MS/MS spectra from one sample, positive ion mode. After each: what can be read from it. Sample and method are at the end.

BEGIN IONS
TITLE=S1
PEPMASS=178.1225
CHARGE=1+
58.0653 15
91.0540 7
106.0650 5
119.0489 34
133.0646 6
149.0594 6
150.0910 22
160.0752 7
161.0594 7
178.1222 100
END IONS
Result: Composition C11H16NO+; not identified further. tR 3.6 min.
Peak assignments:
- 58.0653 C3H8N+
- 91.0540 C7H7+ (loss of C4H9NO)
- 106.0650 C7H8N+ (loss of C4H8O)
- 119.0489 C8H7O+ (loss of C3H9N)
- 133.0646 C9H9O+ (loss of C2H7N)
- 150.0910 C9H12NO+ (loss of C2H4)
- 178.1222 precursor

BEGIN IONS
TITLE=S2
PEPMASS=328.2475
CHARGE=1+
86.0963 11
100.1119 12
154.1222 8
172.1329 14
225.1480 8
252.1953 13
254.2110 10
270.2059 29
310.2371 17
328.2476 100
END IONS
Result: Composition C18H34NO4+; not identified further. tR 3.6 min.
Peak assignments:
- 86.0963 C5H12N+
- 100.1119 C6H14N+
- 154.1222 C9H16NO+
- 172.1329 C9H18NO2+
- 225.1480 C13H21O3+
- 252.1953 C15H26NO2+ (loss of C3H8O2)
- 254.2110 C15H28NO2+ (loss of C3H6O2)
- 270.2059 C15H28NO3+ (loss of C3H6O)
- 310.2371 C18H32NO3+ (loss of H2O)
- 328.2476 precursor

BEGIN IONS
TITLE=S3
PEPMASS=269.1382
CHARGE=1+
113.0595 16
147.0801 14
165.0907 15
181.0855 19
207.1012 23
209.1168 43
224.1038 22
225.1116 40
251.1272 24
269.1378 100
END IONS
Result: Composition C14H21O5+; not identified further. tR 3.6 min.
Peak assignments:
- 113.0595 C6H9O2+
- 147.0801 C10H11O+
- 165.0907 C10H13O2+
- 181.0855 C10H13O3+ (loss of C4H8O2)
- 207.1012 C12H15O3+ (loss of C2H6O2)
- 209.1168 C12H17O3+ (loss of C2H4O2)
- 224.1038 C12H16O4+•
- 225.1116 C12H17O4+ (loss of C2H4O)
- 251.1272 C14H19O4+ (loss of H2O)
- 269.1378 precursor

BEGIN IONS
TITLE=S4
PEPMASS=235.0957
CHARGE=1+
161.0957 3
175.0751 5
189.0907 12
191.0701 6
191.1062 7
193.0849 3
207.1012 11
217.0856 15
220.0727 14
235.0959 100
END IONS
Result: Composition C13H15O4+; not identified further. tR 3.6 min.
Peak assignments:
- 161.0957 C11H13O+ (loss of C2H2O3)
- 175.0751 C11H11O2+ (loss of C2H4O2)
- 189.0907 C12H13O2+ (loss of CH2O2)
- 191.0701 C11H11O3+ (loss of C2H4O)
- 191.1062 C12H15O2+ (loss of CO2)
- 193.0849 C11H13O3+ (loss of C2H2O)
- 207.1012 C12H15O3+ (loss of CO)
- 217.0856 C13H13O3+ (loss of H2O)
- 220.0727 C12H12O4+•
- 235.0959 precursor

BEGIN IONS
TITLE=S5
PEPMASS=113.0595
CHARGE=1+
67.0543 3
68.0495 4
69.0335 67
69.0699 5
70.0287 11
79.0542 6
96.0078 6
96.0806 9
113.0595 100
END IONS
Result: Composition C6H9O2+; not identified further. tR 3.7 min.
Peak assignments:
- 67.0543 C5H7+ (loss of CH2O2)
- 69.0335 C4H5O+ (loss of C2H4O)
- 69.0699 C5H9+ (loss of CO2)
- 113.0595 precursor
Ranked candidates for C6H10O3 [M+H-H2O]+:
- (Hydroxyethyl)methacrylate, C=C(C)C(=O)OCCO 0.39
- none of these 0.61

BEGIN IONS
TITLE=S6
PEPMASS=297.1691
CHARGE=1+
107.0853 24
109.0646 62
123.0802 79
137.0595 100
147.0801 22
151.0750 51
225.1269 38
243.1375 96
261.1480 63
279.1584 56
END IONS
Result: Composition C16H25O5+; not identified further. tR 3.7 min.
Peak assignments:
- 107.0853 C8H11+
- 109.0646 C7H9O+
- 123.0802 C8H11O+
- 137.0595 C8H9O2+
- 147.0801 C10H11O+
- 151.0750 C9H11O2+
- 225.1269 C16H17O+ (loss of H8O4)
- 243.1375 C16H19O2+ (loss of 3 H2O)
- 261.1480 C16H21O3+ (loss of 2 H2O)
- 279.1584 C16H23O4+ (loss of H2O)

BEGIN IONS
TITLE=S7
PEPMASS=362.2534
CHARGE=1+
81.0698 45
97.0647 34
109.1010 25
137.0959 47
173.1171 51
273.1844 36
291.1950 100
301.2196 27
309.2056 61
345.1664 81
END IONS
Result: Composition C18H36NO6+; not identified further. tR 3.7 min.
Peak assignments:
- 81.0698 C6H9+
- 97.0647 C6H9O+
- 109.1010 C8H13+
- 137.0959 C9H13O+
- 173.1171 C9H17O3+
- 273.1844 C18H25O2+ (loss of H11NO4)
- 291.1950 C18H27O3+ (loss of H9NO3)
- 309.2056 C18H29O4+ (loss of 2 H2O + NH3)

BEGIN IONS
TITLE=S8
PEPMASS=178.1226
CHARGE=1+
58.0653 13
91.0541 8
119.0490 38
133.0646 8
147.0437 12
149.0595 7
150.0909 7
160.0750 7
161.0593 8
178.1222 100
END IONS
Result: Composition C11H16NO+; not identified further. tR 3.8 min.
Peak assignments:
- 58.0653 C3H8N+
- 91.0541 C7H7+ (loss of C4H9NO)
- 119.0490 C8H7O+ (loss of C3H9N)
- 133.0646 C9H9O+ (loss of C2H7N)
- 150.0909 C9H12NO+ (loss of C2H4)
- 178.1222 precursor
Ranked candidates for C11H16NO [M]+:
- (2-formylphenyl)methyl-trimethylazanium, C[N+](C)(C)Cc1ccccc1C=O 0.16
- trimethyl(phenacyl)azanium, C[N+](C)(C)CC(=O)c1ccccc1 0.09
- (3-formylphenyl)methyl-trimethylazanium, C[N+](C)(C)Cc1cccc(C=O)c1 0.06
- none of these 0.69

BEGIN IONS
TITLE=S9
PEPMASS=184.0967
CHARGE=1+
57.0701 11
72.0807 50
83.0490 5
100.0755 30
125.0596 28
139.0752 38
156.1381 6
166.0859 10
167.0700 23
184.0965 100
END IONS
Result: Composition C9H14NO3+; not identified further. tR 3.8 min.
Peak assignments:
- 57.0701 C4H9+
- 72.0807 C4H10N+
- 83.0490 C5H7O+
- 100.0755 C5H10NO+ (loss of C4H4O2)
- 125.0596 C7H9O2+ (loss of C2H5NO)
- 139.0752 C8H11O2+ (loss of CH3NO)
- 166.0859 C9H12NO2+ (loss of H2O)
- 167.0700 C9H11O3+ (loss of NH3)
- 184.0965 precursor

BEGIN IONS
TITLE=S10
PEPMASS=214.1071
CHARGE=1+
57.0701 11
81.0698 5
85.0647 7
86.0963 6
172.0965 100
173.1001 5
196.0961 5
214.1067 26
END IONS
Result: Composition C10H16NO4+; not identified further. tR 3.8 min.
Peak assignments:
- 57.0701 C4H9+
- 81.0698 C6H9+
- 85.0647 C5H9O+
- 86.0963 C5H12N+
- 172.0965 C8H14NO3+ (loss of C2H2O)
- 196.0961 C10H14NO3+ (loss of H2O)
- 214.1067 precursor

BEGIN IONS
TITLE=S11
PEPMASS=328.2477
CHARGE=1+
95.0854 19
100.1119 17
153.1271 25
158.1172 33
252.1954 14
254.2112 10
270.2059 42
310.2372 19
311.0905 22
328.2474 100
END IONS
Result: Composition C18H34NO4+; not identified further. tR 3.8 min.
Peak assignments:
- 95.0854 C7H11+
- 100.1119 C6H14N+
- 153.1271 C10H17O+
- 158.1172 C8H16NO2+
- 252.1954 C15H26NO2+ (loss of C3H8O2)
- 254.2112 C15H28NO2+ (loss of C3H6O2)
- 270.2059 C15H28NO3+ (loss of C3H6O)
- 310.2372 C18H32NO3+ (loss of H2O)
- 328.2474 precursor

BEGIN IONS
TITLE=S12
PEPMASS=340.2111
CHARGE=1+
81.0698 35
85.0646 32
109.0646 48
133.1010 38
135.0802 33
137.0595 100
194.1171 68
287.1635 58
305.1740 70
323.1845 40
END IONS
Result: Composition C18H30NO5+; not identified further. tR 3.8 min.
Peak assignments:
- 81.0698 C6H9+
- 85.0646 C5H9O+
- 109.0646 C7H9O+
- 133.1010 C10H13+
- 135.0802 C9H11O+
- 137.0595 C8H9O2+
- 194.1171 C11H16NO2+
- 287.1635 C18H23O3+ (loss of 2 H2O + NH3)
- 305.1740 C18H25O4+ (loss of H2O + NH3)
- 323.1845 C18H27O5+ (loss of NH3)

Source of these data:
Source: Alternaria
MS platform: Q Exactive
Study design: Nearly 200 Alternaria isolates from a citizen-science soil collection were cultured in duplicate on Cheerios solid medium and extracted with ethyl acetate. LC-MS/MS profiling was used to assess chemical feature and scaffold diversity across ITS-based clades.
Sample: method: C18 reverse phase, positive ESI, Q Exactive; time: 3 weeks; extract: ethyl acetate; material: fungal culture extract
Study: Chemical and Genetic Fungal Diversity
